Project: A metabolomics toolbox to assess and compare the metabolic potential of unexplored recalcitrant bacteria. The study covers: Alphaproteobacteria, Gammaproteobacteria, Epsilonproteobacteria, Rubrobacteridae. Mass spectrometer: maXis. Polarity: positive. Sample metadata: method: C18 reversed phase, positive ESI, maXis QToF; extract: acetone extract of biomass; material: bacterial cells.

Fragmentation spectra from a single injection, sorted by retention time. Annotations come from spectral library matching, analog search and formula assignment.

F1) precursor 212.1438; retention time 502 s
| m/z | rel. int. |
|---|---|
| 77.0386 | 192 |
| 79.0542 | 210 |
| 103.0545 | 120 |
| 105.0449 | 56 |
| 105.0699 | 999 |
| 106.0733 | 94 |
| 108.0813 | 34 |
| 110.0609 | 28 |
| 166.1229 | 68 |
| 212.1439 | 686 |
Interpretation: Ion formula C15H18N+; adduct and structure open. Estimated probability 1.00.
Ranked candidates for C15H18N [M]+: 8% 3,5-dimethyl-1-[(3-methylphenyl)methyl]pyridin-1-ium, Cc1cccc(C[n+]2cc(C)cc(C)c2)c1; 5% 2,4-dimethyl-1-[(3-methylphenyl)methyl]pyridin-1-ium, Cc1cccc(C[n+]2ccc(C)cc2C)c1; 5% 3,4-dimethyl-1-[(3-methylphenyl)methyl]pyridin-1-ium, Cc1cccc(C[n+]2ccc(C)c(C)c2)c1; 4% 3-ethyl-1-[(2-methylphenyl)methyl]pyridin-1-ium, CCc1ccc[n+](Cc2ccccc2C)c1; 78% not listed

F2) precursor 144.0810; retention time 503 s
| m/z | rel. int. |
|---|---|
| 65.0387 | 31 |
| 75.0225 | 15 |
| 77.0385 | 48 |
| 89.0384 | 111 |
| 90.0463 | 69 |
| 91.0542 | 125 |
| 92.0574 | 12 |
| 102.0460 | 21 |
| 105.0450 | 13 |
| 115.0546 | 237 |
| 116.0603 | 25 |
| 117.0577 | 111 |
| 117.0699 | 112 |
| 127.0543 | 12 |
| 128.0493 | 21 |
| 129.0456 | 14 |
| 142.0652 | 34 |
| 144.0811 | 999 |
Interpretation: Ion formula C10H10N+; adduct and structure open. Likely class: Indoles and derivatives. Estimated probability 1.00.

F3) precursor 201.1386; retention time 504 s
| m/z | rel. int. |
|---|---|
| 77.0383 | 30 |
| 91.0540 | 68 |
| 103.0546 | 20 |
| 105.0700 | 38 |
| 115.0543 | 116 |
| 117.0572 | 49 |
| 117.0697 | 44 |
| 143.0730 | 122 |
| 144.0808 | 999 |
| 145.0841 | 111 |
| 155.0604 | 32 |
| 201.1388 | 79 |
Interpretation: Ion formula C13H17N2+; adduct and structure open. Likely class: Indoles and derivatives. Estimated probability 1.00.

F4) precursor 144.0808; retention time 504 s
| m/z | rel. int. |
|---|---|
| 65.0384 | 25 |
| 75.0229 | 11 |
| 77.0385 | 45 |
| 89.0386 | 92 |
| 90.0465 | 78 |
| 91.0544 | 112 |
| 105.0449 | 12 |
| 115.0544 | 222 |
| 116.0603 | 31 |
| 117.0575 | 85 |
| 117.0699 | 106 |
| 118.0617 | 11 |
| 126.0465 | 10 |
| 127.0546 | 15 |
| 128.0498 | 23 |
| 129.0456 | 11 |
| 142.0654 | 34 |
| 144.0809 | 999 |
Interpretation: Ion formula C10H10N+; adduct and structure open. Likely class: Indoles and derivatives. Estimated probability 1.00.

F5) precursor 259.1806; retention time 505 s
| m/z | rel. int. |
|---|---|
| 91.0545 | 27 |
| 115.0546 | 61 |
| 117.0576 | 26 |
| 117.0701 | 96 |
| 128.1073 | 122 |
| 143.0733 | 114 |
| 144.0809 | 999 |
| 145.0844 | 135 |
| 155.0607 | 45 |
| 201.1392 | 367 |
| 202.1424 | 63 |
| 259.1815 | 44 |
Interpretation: C16H23N2O+; most likely C16H22N2O as [M+H]+. No structure assigned. Likely class: Indoles and derivatives. Estimated probability 1.00.
Ranked candidates for C16H22N2O [M+H]+: 13% CC(=O)CC(C)(C)NCCc1c[nH]c2ccccc12 (in silico); 87% not listed

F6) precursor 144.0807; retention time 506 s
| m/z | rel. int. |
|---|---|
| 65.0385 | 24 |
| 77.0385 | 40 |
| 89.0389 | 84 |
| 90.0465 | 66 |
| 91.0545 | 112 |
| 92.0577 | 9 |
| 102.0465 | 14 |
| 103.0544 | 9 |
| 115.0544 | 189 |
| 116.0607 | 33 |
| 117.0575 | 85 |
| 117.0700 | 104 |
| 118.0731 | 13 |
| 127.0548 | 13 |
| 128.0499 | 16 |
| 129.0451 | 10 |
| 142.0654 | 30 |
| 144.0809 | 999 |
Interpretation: Ion formula C10H10N+; adduct and structure open. Likely class: Indoles and derivatives. Estimated probability 1.00.

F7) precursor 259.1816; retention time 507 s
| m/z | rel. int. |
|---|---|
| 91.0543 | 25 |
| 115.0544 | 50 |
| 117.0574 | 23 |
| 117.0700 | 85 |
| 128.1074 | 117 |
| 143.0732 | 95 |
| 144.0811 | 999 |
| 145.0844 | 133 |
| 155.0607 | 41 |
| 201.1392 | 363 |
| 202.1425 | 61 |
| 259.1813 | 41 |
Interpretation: C16H23N2O+; most likely C16H22N2O as [M+H]+. No structure assigned. Likely class: Indoles and derivatives. Estimated probability 1.00.
Ranked candidates for C16H22N2O [M+H]+: 13% CC(=O)CC(C)(C)NCCc1c[nH]c2ccccc12 (in silico); 87% not listed

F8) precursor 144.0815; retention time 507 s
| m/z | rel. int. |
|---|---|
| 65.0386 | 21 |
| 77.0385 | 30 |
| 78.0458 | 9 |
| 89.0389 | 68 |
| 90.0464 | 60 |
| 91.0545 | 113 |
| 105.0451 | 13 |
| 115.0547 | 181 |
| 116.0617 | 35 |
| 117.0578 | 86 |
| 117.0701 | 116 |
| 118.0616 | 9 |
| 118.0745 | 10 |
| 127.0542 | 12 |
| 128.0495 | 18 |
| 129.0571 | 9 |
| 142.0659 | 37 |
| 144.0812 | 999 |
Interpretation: Ion formula C10H10N+; adduct and structure open. Likely class: Indoles and derivatives. Estimated probability 1.00.

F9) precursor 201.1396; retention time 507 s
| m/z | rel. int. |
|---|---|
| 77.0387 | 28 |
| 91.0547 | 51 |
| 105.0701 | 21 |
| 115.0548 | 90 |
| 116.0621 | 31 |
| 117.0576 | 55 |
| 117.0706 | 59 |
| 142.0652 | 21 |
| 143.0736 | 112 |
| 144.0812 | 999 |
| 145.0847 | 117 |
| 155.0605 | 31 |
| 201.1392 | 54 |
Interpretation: Ion formula C13H17N2+; adduct and structure open. Likely class: Indoles and derivatives. Estimated probability 1.00.

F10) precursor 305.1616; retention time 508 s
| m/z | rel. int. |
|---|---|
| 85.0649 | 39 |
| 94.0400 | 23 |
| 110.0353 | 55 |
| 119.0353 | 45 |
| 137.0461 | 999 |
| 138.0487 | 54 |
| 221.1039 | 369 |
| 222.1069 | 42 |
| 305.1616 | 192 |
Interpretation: C15H21N4O3+; most likely C15H20N4O3 as [M+H]+. No structure assigned. Estimated probability 0.96.

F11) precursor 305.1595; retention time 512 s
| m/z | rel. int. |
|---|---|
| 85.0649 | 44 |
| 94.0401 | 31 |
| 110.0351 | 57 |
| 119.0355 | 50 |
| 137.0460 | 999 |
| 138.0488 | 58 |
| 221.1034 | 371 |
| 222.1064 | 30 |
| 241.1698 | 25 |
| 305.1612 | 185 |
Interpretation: C15H21N4O3+; most likely C15H20N4O3 as [M+H]+. No structure assigned. Estimated probability 0.96.

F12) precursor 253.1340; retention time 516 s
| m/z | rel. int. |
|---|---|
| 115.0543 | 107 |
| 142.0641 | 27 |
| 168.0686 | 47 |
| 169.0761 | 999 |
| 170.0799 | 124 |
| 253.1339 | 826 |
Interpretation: C16H17N2O+; most likely C16H16N2O as [M+H]+. No structure assigned. Estimated probability 0.78.

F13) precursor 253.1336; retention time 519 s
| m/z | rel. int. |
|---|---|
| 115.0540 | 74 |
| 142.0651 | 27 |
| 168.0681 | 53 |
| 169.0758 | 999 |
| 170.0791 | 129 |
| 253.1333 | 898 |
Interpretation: C16H17N2O+; most likely C16H16N2O as [M+H]+. No structure assigned. Estimated probability 0.78.

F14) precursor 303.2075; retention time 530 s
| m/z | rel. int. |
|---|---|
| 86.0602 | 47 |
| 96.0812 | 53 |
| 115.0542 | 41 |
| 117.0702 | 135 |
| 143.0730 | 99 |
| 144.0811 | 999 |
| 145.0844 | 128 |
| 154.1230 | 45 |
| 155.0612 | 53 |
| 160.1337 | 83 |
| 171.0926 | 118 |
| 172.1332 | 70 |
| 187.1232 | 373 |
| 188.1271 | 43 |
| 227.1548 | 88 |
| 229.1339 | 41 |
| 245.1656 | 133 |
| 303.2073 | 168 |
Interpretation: C18H27N2O2+; most likely C18H26N2O2 as [M+H]+. No structure assigned. Likely class: Indoles and derivatives. Estimated probability 0.97.
Ranked candidates for C18H26N2O2 [M+H]+: 12% CC(CC(=O)CC(C)(C)O)NCCc1c[nH]c2ccccc12 (in silico); 88% not listed

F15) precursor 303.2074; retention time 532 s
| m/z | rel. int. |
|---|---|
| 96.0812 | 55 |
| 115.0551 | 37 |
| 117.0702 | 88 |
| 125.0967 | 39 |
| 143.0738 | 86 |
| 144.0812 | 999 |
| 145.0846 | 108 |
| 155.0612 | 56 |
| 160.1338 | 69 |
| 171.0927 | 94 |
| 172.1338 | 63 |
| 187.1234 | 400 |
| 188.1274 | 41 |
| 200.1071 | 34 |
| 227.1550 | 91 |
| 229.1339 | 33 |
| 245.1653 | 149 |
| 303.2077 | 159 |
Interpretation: C18H27N2O2+; most likely C18H26N2O2 as [M+H]+. No structure assigned. Likely class: Indoles and derivatives. Estimated probability 0.97.
Ranked candidates for C18H26N2O2 [M+H]+: 12% CC(CC(=O)CC(C)(C)O)NCCc1c[nH]c2ccccc12 (in silico); 88% not listed

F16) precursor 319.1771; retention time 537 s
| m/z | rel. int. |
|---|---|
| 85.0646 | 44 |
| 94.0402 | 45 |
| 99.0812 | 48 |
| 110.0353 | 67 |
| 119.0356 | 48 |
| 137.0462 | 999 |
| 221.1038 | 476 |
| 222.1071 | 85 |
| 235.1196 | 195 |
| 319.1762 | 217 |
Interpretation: C16H23N4O3+; most likely C16H22N4O3 as [M+H]+. No structure assigned. Estimated probability 0.96.

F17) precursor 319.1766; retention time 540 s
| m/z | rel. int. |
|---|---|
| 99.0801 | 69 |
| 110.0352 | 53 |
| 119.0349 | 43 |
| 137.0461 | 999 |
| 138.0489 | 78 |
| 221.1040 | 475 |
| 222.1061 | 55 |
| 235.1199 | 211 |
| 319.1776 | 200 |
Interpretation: C16H23N4O3+; most likely C16H22N4O3 as [M+H]+. No structure assigned. Estimated probability 0.96.

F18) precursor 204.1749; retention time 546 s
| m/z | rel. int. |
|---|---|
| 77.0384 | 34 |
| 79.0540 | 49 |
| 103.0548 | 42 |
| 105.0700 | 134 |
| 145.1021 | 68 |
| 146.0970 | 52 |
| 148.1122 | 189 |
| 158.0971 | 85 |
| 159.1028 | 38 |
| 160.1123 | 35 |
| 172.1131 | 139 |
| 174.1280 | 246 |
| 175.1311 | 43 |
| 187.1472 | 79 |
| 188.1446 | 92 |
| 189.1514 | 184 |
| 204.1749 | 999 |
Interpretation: Ion formula C14H22N+; adduct and structure open. Estimated probability 0.99.

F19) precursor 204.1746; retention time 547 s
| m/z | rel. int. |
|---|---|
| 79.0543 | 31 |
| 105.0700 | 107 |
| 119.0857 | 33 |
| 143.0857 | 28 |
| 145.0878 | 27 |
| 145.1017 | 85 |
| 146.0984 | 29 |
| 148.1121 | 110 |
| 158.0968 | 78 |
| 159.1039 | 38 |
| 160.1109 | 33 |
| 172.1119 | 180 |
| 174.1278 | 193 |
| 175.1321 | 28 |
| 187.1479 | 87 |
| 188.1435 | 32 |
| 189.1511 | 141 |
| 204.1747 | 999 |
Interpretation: Ion formula C14H22N+; adduct and structure open. Estimated probability 0.99.

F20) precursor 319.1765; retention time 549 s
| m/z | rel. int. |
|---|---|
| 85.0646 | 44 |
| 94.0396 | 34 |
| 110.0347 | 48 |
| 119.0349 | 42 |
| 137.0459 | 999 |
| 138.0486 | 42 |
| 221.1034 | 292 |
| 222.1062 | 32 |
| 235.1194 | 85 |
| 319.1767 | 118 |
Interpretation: C16H23N4O3+; most likely C16H22N4O3 as [M+H]+. No structure assigned. Estimated probability 0.96.

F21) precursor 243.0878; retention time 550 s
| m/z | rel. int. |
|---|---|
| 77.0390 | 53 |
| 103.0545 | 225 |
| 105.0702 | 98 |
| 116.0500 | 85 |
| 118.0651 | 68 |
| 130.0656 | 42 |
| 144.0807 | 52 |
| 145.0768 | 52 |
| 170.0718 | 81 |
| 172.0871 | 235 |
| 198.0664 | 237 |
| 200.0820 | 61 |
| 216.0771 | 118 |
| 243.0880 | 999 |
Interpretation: Level 2: lumichrome | C12H10N4O2 | [M+H]+ | Cc1cc2nc3[nH]c(=O)[nH]c(=O)c3nc2cc1C. Belongs to Pteridines and derivatives.

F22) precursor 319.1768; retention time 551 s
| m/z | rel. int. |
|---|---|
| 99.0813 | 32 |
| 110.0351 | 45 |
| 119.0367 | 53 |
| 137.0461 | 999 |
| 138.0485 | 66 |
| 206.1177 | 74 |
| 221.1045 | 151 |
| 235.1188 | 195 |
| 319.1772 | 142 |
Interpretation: C16H23N4O3+; most likely C16H22N4O3 as [M+H]+. No structure assigned. Estimated probability 0.96.

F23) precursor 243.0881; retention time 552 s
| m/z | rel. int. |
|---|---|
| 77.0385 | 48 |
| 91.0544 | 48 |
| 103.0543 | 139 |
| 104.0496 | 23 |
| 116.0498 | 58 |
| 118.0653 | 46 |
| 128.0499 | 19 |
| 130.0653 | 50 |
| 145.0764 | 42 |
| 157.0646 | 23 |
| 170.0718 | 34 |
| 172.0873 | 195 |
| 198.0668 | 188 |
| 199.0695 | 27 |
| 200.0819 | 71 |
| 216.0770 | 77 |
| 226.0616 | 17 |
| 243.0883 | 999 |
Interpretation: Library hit: lumichrome; C12H10N4O2; [M+H]+; Cc1cc2nc3[nH]c(=O)[nH]c(=O)c3nc2cc1C. Belongs to Organoheterocyclic compounds / Pteridines and derivatives.

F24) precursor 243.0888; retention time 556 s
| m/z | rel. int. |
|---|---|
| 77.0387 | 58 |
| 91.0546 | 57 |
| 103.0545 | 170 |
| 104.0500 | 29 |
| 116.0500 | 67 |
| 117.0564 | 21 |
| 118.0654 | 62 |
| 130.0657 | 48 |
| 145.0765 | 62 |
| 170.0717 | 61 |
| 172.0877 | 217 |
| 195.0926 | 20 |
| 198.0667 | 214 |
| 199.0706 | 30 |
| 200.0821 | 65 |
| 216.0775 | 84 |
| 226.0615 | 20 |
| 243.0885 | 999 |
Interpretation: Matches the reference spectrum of lumichrome. Formula C12H10N4O2, ion [M+H]+, structure c12nc3cc(C)c(C)cc3nc1[nH]c(=O)[nH]c2=O. Compound class: Pteridines and derivatives.

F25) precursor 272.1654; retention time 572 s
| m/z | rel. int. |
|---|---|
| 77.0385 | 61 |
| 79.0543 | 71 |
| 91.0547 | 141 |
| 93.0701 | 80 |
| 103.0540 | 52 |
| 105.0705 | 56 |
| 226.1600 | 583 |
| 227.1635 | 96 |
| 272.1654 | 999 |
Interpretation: C17H22NO2+; most likely C17H21NO2 as [M+H]+. No structure assigned. Estimated probability 0.92.

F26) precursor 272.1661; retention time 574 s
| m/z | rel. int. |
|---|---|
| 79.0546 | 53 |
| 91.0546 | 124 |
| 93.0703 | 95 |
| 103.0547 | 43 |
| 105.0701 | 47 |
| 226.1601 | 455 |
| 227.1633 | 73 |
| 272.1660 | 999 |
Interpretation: C17H22NO2+; most likely C17H21NO2 as [M+H]+. No structure assigned. Estimated probability 0.92.

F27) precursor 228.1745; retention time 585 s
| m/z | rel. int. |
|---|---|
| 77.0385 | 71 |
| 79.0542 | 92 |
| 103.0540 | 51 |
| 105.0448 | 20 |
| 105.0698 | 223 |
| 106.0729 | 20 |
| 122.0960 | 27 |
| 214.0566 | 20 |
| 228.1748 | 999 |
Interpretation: Ion formula C16H22N+; adduct and structure open. Estimated probability 0.99.

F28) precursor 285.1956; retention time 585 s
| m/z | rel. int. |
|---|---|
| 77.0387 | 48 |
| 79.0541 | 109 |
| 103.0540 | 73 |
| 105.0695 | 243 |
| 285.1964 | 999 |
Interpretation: C18H25N2O+; most likely C18H24N2O as [M+H]+. No structure assigned. Estimated probability 0.90.

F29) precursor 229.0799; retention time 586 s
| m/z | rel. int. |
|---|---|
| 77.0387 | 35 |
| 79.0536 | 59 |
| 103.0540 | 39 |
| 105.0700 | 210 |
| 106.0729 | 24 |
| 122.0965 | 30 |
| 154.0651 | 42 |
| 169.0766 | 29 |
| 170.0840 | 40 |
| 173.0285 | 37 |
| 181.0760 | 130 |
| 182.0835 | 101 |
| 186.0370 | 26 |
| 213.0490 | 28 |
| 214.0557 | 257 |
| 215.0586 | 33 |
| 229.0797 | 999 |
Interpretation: C13H13N2S+; most likely C13H12N2S as [M+H]+. No structure assigned. Estimated probability 0.93.
Ranked candidates for C13H12N2S [M+H]+: 22% 1-methyl-4-methylthio-beta-carboline, CSc1cnc(C)c2[nH]c3ccccc3c12; 78% not listed
